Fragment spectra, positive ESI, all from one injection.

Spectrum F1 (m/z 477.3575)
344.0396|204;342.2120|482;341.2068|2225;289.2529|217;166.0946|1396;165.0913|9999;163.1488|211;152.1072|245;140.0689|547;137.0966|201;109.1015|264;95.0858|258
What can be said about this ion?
Ion C29H49O5+, likely [M+H]+ of C29H48O5; structure open. Elutes at 5.8 min.
Fragment ions: 165.0913: C10H13O2+
Possible structures for C29H48O5 [M+H]+ (probability): Cc1c(C)c2c(c(C)c1O)CCC(C)(CCCC(C)CCCC(C)(O)CCCC(C)C(=O)O)O2 (in silico): 15%; CC1=C(C)C(=O)C(CCC(C)(O)CCCC(C)CCCC(C)CCCC(C)C(=O)O)=C(C)C1=O: 7%; something else: 78%

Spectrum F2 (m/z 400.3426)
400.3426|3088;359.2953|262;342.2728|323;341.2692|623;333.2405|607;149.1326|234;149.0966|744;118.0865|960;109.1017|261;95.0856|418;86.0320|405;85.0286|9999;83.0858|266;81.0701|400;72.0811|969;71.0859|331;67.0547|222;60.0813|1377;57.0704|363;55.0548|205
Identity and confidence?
CAR 16:0, C23H45NO4, [M+H]+; acylcarnitine by its class-specific fragments. Elutes at 5.8 min.
Fragment ions: 400.3426: precursor; 341.2692: C20H37O4+ (loss of C3H9N); 149.0966: C10H13O+; 118.0865: C5H12NO2+; 95.0856: C7H11+; 85.0286: C4H5O2+; 72.0811: C4H10N+; 60.0813: C3H10N+

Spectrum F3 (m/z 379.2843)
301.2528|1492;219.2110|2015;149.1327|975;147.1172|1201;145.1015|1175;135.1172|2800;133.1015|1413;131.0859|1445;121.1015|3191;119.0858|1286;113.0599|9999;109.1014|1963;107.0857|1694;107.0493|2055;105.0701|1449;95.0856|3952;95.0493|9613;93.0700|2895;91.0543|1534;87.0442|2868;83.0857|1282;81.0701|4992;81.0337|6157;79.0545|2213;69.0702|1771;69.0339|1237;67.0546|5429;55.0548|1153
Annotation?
Tentative composition C23H39O4+. Elutes at 6.5 min.
Fragment ions: 301.2528: C21H33O+ (loss of C2H6O3); 219.2110: C16H27+; 149.1327: C11H17+; 147.1172: C11H15+; 145.1015: C11H13+; 135.1172: C10H15+; 133.1015: C10H13+; 131.0859: C10H11+; 121.1015: C9H13+; 119.0858: C9H11+; 113.0599: C6H9O2+; 109.1014: C8H13+; 107.0857: C8H11+; 107.0493: C7H7O+; 105.0701: C8H9+; 95.0856: C7H11+; 95.0493: C6H7O+; 93.0700: C7H9+; 91.0543: C7H7+; 87.0442: C4H7O2+; 83.0857: C6H11+; 81.0701: C6H9+; 81.0337: C5H5O+; 79.0545: C6H7+; 69.0702: C5H9+; 69.0339: C4H5O+; 67.0546: C5H7+; 55.0548: C4H7+

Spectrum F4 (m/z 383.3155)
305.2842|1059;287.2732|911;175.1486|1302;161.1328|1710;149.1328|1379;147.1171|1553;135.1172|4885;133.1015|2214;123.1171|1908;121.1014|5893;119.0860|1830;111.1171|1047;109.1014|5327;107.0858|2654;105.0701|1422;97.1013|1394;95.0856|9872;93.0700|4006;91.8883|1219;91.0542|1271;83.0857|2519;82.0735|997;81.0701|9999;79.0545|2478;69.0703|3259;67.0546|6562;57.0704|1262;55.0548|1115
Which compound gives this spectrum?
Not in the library, but it fragments like Avocadyne Acetate (C#CCCCCCCCCCCCC(O)CC(O)COC(C)=O) offset by +56.0626 = +C4H8. Ion C23H43O4+, neutral C23H42O4. Suggests C4H8 more (longer chain). The link is tentative. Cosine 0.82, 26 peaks. Elutes at 6.6 min.
Fragment ions: 175.1486: C13H19+; 161.1328: C12H17+; 149.1328: C11H17+; 147.1171: C11H15+; 135.1172: C10H15+; 133.1015: C10H13+; 123.1171: C9H15+; 121.1014: C9H13+; 119.0860: C9H11+; 111.1171: C8H15+; 109.1014: C8H13+; 107.0858: C8H11+; 105.0701: C8H9+; 97.1013: C7H13+; 95.0856: C7H11+; 93.0700: C7H9+; 91.0542: C7H7+; 83.0857: C6H11+; 81.0701: C6H9+; 79.0545: C6H7+; 69.0703: C5H9+; 67.0546: C5H7+; 57.0704: C4H9+; 55.0548: C4H7+

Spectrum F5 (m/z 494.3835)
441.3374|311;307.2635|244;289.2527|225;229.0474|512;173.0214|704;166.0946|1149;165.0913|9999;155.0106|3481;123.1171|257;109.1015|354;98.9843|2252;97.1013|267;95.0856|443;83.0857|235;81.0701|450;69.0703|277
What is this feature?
Ion C29H52NO5+, likely [M+NH4]+ of C29H48O5; structure open. Elutes at 5.9 min.
Fragment ions: 165.0913: C10H13O2+; 95.0856: C7H11+; 81.0701: C6H9+
Possible structures for C29H48O5 [M+NH4]+ (probability): Cc1c(C)c2c(c(C)c1O)CCC(C)(CCCC(C)CCCC(C)(O)CCCC(C)C(=O)O)O2 (in silico): 15%; something else: 85%

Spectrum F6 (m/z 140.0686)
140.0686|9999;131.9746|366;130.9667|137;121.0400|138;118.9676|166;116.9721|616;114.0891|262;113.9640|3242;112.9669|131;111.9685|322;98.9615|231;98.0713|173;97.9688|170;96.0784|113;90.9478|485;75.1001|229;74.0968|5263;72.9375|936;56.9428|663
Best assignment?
No confident match or formula. Elutes at 6.1 min.

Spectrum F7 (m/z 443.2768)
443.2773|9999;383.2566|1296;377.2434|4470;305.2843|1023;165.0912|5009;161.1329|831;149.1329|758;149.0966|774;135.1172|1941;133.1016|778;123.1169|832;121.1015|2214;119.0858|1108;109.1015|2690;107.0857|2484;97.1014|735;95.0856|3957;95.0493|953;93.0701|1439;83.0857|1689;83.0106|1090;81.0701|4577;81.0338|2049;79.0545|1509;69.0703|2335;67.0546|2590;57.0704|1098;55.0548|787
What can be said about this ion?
Ion C25H40NaO5+, likely [M+Na]+ of C25H40O5; structure open. Elutes at 6.9 min.
Fragment ions: 443.2773: precursor; 383.2566: C23H36NaO3+ (loss of C2H4O2); 305.2843: C21H37O+; 165.0912: C10H13O2+; 161.1329: C12H17+; 149.1329: C11H17+; 149.0966: C10H13O+; 135.1172: C10H15+; 133.1016: C10H13+; 123.1169: C9H15+; 121.1015: C9H13+; 119.0858: C9H11+; 109.1015: C8H13+; 107.0857: C8H11+; 97.1014: C7H13+; 95.0856: C7H11+; 95.0493: C6H7O+; 93.0701: C7H9+; 83.0857: C6H11+; 83.0106: C2H4NaO2+; 81.0701: C6H9+; 81.0338: C5H5O+; 79.0545: C6H7+; 69.0703: C5H9+; 67.0546: C5H7+; 57.0704: C4H9+; 55.0548: C4H7+

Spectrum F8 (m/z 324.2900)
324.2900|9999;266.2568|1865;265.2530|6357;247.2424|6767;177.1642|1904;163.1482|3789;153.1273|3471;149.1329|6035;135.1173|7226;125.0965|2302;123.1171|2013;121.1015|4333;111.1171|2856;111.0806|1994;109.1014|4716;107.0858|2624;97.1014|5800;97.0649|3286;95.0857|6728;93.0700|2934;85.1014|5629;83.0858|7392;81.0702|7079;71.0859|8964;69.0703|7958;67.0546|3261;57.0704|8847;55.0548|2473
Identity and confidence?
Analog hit: FA 18:1 amide | [M+H]+ | delta +42.0106 | +C2H2O. Likely C20H37NO2, observed as [M+H]+. Most simply an acetyl group added, position undetermined. The link is tentative. Elutes at 7.0 min.
Fragment ions: 324.2900: precursor; 265.2530: C18H33O+ (loss of C2H5NO); 247.2424: C18H31+ (loss of C2H7NO2); 177.1642: C13H21+; 163.1482: C12H19+; 153.1273: C10H17O+; 149.1329: C11H17+; 135.1173: C10H15+; 125.0965: C8H13O+; 123.1171: C9H15+; 121.1015: C9H13+; 111.1171: C8H15+; 111.0806: C7H11O+; 109.1014: C8H13+; 107.0858: C8H11+; 97.1014: C7H13+; 97.0649: C6H9O+; 95.0857: C7H11+; 93.0700: C7H9+; 85.1014: C6H13+; 83.0858: C6H11+; 81.0702: C6H9+; 71.0859: C5H11+; 69.0703: C5H9+; 67.0546: C5H7+; 57.0704: C4H9+; 55.0548: C4H7+

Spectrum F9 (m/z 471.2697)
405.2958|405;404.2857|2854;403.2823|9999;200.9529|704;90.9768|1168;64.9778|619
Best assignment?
No confident match or formula. Elutes at 6.6 min.

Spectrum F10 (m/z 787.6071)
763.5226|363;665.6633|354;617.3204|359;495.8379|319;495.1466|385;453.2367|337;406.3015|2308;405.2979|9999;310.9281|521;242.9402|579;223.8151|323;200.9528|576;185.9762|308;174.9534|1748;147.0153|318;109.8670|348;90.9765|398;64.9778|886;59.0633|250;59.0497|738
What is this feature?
Unknown. Elutes at 6.6 min.

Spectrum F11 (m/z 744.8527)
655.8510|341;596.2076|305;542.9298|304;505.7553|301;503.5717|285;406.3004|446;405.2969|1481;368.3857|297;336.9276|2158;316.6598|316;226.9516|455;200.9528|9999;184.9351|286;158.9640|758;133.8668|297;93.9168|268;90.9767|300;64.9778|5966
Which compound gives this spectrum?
Unknown. Elutes at 6.6 min.

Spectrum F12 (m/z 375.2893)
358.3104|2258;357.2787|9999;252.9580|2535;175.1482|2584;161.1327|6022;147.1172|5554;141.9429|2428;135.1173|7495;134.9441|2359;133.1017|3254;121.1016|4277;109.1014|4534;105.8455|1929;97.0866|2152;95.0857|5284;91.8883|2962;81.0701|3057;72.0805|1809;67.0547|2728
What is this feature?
Ion formula C24H39O3+; adduct and structure open. Elutes at 5.9 min.
Fragment ions: 357.2787: C24H37O2+ (loss of H2O); 175.1482: C13H19+; 161.1327: C12H17+; 147.1172: C11H15+; 135.1173: C10H15+; 133.1017: C10H13+; 121.1016: C9H13+; 109.1014: C8H13+; 95.0857: C7H11+; 81.0701: C6H9+; 67.0547: C5H7+

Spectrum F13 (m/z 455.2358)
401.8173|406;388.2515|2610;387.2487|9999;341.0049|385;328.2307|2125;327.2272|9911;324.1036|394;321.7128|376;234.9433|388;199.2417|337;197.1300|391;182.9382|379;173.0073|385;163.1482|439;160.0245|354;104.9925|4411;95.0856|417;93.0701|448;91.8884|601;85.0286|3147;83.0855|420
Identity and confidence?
Not annotated. Elutes at 6.6 min.

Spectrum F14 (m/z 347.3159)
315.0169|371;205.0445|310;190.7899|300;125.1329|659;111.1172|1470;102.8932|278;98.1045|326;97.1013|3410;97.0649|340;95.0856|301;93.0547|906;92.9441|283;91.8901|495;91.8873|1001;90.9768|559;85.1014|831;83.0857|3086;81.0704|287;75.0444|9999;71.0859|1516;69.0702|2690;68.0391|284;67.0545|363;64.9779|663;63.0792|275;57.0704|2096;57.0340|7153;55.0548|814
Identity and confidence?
Ion C20H43O4+, likely [M+H]+ of C20H42O4; structure open. Elutes at 6.5 min.
Fragment ions: 125.1329: C9H17+; 111.1172: C8H15+; 97.1013: C7H13+; 93.0547: C3H9O3+; 85.1014: C6H13+; 83.0857: C6H11+; 75.0444: C3H7O2+; 71.0859: C5H11+; 69.0702: C5H9+; 57.0704: C4H9+; 57.0340: C3H5O+; 55.0548: C4H7+
Possible structures for C20H42O4 [M+H]+ (probability): 3-(2-hydroxyheptadecoxy)propane-1,2-diol, CCCCCCCCCCCCCCCC(O)COCC(O)CO: 5%; 1-O-(2R-methoxy-hexadecyl)-glycerol, CCCCCCCCCCCCCCC(COCC(O)CO)OC: 5%; something else: 90%

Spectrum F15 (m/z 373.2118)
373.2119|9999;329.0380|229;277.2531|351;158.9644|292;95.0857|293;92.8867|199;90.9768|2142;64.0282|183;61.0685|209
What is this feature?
Unknown. Elutes at 6.5 min.

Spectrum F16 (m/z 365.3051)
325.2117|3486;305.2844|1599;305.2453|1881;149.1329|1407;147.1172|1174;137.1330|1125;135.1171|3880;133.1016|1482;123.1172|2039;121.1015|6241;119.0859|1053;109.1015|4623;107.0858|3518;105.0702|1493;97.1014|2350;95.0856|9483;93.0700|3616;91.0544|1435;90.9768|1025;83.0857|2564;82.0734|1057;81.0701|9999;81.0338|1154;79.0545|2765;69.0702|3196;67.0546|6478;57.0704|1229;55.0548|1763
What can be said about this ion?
Ion formula C23H41O3+; adduct and structure open. Elutes at 6.6 min.
Fragment ions: 305.2844: C21H37O+ (loss of C2H4O2); 149.1329: C11H17+; 147.1172: C11H15+; 137.1330: C10H17+; 135.1171: C10H15+; 133.1016: C10H13+; 123.1172: C9H15+; 121.1015: C9H13+; 119.0859: C9H11+; 109.1015: C8H13+; 107.0858: C8H11+; 105.0702: C8H9+; 97.1014: C7H13+; 95.0856: C7H11+; 93.0700: C7H9+; 91.0544: C7H7+; 83.0857: C6H11+; 81.0701: C6H9+; 81.0338: C5H5O+; 79.0545: C6H7+; 69.0702: C5H9+; 67.0546: C5H7+; 57.0704: C4H9+; 55.0548: C4H7+

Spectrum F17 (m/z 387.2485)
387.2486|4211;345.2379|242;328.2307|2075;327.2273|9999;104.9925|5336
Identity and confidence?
No confident match or formula. Elutes at 6.6 min.

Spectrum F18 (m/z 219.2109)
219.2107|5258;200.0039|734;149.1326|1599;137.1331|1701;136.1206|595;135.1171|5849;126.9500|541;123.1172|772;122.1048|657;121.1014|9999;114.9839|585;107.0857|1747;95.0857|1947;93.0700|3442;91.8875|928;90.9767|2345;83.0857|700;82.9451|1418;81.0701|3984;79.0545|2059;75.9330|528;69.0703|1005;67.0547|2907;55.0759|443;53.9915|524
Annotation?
Ion formula C16H27+; adduct and structure open. Elutes at 6.0 min.
Fragment ions: 219.2107: precursor; 149.1326: C11H17+ (loss of C5H10); 137.1331: C10H17+ (loss of C6H10); 135.1171: C10H15+ (loss of C6H12); 123.1172: C9H15+ (loss of C7H12); 121.1014: C9H13+ (loss of C7H14); 107.0857: C8H11+; 95.0857: C7H11+; 93.0700: C7H9+; 83.0857: C6H11+; 81.0701: C6H9+; 79.0545: C6H7+; 69.0703: C5H9+; 67.0547: C5H7+

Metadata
Species: Homo sapiens
Mass spectrometer: Q Exactive
Preparation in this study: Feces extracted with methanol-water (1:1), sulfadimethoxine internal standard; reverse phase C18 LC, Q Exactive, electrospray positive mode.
Study design: NIST research-grade test materials of homogenized human fecal material (vegan and omnivore; lyophilized and aqueous) were analysed by untracked LC-MS/MS in positive mode. The design compares material types and sample preparation protocols, with blanks and QC mixes run alongside.
Material: feces
Extract: methanol-water (1:1)
Method: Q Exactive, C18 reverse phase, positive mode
Material form: aqueous
Treatment: omnivore diet
Project: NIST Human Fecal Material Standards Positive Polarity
